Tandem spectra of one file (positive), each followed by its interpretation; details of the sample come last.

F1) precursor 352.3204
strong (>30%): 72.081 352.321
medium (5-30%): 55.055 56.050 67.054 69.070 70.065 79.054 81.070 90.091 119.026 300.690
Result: Ion formula C22H42NO2+; adduct and structure open. Class: Fatty Acyls. Elutes at 1.4 min. Energy setting: 53.
Peak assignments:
55.055: C4H7+
56.050: C3H6N+
67.054: C5H7+
69.070: C5H9+
70.065: C4H8N+
72.081: C4H10N+
79.054: C6H7+
81.070: C6H9+
90.091: C4H12NO+
352.321: precursor

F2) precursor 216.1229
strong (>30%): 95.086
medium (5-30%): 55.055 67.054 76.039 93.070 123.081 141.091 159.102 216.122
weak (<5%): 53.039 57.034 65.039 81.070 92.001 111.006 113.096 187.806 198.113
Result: Ion formula C10H18NO4+; adduct and structure open. Elutes at 1.4 min. Energy setting: 53.
Peak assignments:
55.055: C4H7+
67.054: C5H7+
76.039: C2H6NO2+
93.070: C7H9+
95.086: C7H11+
123.081: C8H11O+
141.091: C8H13O2+
159.102: C8H15O3+
216.122: precursor

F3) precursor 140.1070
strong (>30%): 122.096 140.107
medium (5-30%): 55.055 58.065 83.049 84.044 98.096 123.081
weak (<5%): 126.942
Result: Ion C8H14NO+, likely [M+H]+ of C8H13NO; structure open. Elutes at 1.4 min. Energy setting: 53.
Structure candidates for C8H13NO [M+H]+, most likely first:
5-imino-3,3-dimethylcyclohexan-1-one, CC1(C)CC(=N)CC(=O)C1: 0.23
CC1=NC(C)(C)CC(=O)C1 (in silico): 0.06
4,4-dimethyl-3,5-dihydro-1H-azepin-2-one, CC1(C)CC=CNC(=O)C1: 0.03
other: 0.68
Peak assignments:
55.055: C4H7+
58.065: C3H8N+
83.049: C5H7O+
84.044: C4H6NO+
98.096: C6H12N+
122.096: C8H12N+
123.081: C8H11O+
140.107: precursor

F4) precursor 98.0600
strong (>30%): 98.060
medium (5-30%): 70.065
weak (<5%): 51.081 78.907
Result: Ion formula C5H8NO+; adduct and structure open. Elutes at 1.4 min. Energy setting: 53.
Structure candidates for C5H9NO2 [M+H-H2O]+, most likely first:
Proline, O=C(O)C1CCCN1: 0.11
other: 0.89
Peak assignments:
70.065: C4H8N+
98.060: precursor

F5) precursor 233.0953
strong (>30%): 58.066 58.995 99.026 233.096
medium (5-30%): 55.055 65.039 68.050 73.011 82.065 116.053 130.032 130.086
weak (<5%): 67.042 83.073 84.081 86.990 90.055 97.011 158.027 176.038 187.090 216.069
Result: Ion C9H17N2O3S+, likely [M+H]+ of C9H16N2O3S; structure open. Class: Carboxylic acids and derivatives. Elutes at 1.5 min. Energy setting: 53.
Structure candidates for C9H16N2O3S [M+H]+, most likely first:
COC(=O)CNC(=O)C1CSC(C)(C)N1: 0.17
CC(NC(=O)C1CSC(C)(C)N1)C(=O)O (in silico): 0.13
other: 0.70
Peak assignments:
55.055: C4H7+
58.066: C3H8N+
58.995: C2H3S+
65.039: C5H5+
68.050: C4H6N+
73.011: C3H5S+
82.065: C5H8N+
99.026: C5H7S+
116.053: C5H10NS+
130.032: C5H8NOS+
130.086: C6H12NO2+
216.069: C9H14NO3S+
233.096: precursor

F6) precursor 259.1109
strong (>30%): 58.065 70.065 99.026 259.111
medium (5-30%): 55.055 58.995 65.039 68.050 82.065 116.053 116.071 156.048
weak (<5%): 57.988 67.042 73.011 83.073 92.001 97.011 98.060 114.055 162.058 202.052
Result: Ion C11H19N2O3S+, likely [M+H]+ of C11H18N2O3S; structure open. Class: Carboxylic acids and derivatives. Elutes at 1.5 min. Energy setting: 53.
Structure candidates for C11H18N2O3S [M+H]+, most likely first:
CC1(C)NC(C(=O)N2CCCC2C(=O)O)CS1 (in silico): 0.19
other: 0.81
Peak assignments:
55.055: C4H7+
58.065: C3H8N+
58.995: C2H3S+
65.039: C5H5+
68.050: C4H6N+
70.065: C4H8N+
82.065: C5H8N+
99.026: C5H7S+
116.053: C5H10NS+
116.071: C5H10NO2+
156.048: C7H10NOS+
259.111: precursor

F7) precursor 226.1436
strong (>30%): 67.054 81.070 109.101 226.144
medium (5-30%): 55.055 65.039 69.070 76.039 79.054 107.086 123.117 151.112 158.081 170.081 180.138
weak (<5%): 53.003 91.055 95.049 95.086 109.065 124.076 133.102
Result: Ion formula C12H20NO3+; adduct and structure open. Class: Carboxylic acids and derivatives. Elutes at 1.5 min. Energy setting: 53.
Peak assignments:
53.003: C3HO+
55.055: C4H7+
65.039: C5H5+
67.054: C5H7+
69.070: C5H9+
76.039: C2H6NO2+
79.054: C6H7+
81.070: C6H9+
91.055: C7H7+
95.049: C6H7O+
95.086: C7H11+
107.086: C8H11+
109.101: C8H13+
123.117: C9H15+
151.112: C10H15O+
158.081: C7H12NO3+
170.081: C8H12NO3+
180.138: C11H18NO+
226.144: precursor

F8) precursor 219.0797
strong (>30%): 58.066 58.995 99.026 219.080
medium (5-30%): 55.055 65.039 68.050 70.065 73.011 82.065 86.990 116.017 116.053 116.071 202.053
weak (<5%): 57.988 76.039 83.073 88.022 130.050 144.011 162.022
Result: Ion formula C8H15N2O3S+; adduct and structure open. Class: Carboxylic acids and derivatives. Elutes at 1.5 min. Energy setting: 53.
Peak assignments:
55.055: C4H7+
58.066: C3H8N+
58.995: C2H3S+
65.039: C5H5+
68.050: C4H6N+
70.065: C4H8N+
73.011: C3H5S+
82.065: C5H8N+
86.990: C3H3OS+
99.026: C5H7S+
116.017: C4H6NOS+
116.053: C5H10NS+
116.071: C5H10NO2+
202.053: C8H12NO3S+
219.080: precursor

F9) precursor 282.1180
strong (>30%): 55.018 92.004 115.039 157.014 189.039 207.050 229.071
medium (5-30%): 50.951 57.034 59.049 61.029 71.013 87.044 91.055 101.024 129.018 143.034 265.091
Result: Ion C10H20NO8+, likely [M+NH4]+ of C10H16O8; structure open. Elutes at 1.5 min. Energy setting: 53.
Peak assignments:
55.018: C3H3O+
57.034: C3H5O+
59.049: C3H7O+
61.029: C2H5O2+
71.013: C3H3O2+
87.044: C4H7O2+
91.055: C7H7+
101.024: C4H5O3+
115.039: C5H7O3+
129.018: C5H5O4+
143.034: C6H7O4+
189.039: C7H9O6+
207.050: C7H11O7+
229.071: C10H13O6+

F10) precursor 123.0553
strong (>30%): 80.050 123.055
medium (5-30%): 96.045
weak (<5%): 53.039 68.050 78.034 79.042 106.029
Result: C6H6N2O, seen as [M+H]+. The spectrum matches Nicotinamide, NC(=O)c1cccnc1 (MSI level 2). Compound class: Pyridines and derivatives. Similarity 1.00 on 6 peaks. Elutes at 1.5 min. Energy setting: 53.
Peak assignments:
53.039: C4H5+
68.050: C4H6N+
78.034: C5H4N+
80.050: C5H6N+
96.045: C5H6NO+
106.029: C6H4NO+
123.055: precursor

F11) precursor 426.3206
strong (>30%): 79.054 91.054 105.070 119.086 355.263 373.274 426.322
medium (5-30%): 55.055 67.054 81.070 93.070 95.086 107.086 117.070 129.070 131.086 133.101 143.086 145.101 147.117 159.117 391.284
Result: C24H40O5, seen as [M+NH4]+. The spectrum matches cholic acid, CC(CCC(=O)O)C1CCC2C3C(O)CC4CC(O)CCC4(C)C3CC(O)C12C (MSI level 2). (Lipids and lipid-like molecules > Steroids and steroid derivatives). Elutes at 1.6 min. Energy setting: 53.
Peak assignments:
55.055: C4H7+
67.054: C5H7+
79.054: C6H7+
81.070: C6H9+
91.054: C7H7+
93.070: C7H9+
95.086: C7H11+
105.070: C8H9+
107.086: C8H11+
117.070: C9H9+
119.086: C9H11+
129.070: C10H9+
131.086: C10H11+
133.101: C10H13+
143.086: C11H11+
145.101: C11H13+
147.117: C11H15+
159.117: C12H15+
355.263: C24H35O2+
373.274: C24H37O3+
391.284: C24H39O4+
426.322: precursor

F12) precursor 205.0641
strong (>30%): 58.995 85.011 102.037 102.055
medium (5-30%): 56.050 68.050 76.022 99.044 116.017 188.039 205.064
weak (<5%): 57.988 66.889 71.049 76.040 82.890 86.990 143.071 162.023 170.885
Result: Ion formula C7H13N2O3S+; adduct and structure open. Class: Carboxylic acids and derivatives. Elutes at 1.6 min. Energy setting: 53.
Peak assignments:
56.050: C3H6N+
58.995: C2H3S+
68.050: C4H6N+
76.022: C2H6NS+
76.040: C2H6NO2+
85.011: C4H5S+
99.044: C5H7O2+
102.037: C4H8NS+
102.055: C4H8NO2+
116.017: C4H6NOS+
143.071: C7H11O3+
188.039: C7H10NO3S+
205.064: precursor

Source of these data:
Acquired on: Thermo Q Exactive Orbitrap
Sample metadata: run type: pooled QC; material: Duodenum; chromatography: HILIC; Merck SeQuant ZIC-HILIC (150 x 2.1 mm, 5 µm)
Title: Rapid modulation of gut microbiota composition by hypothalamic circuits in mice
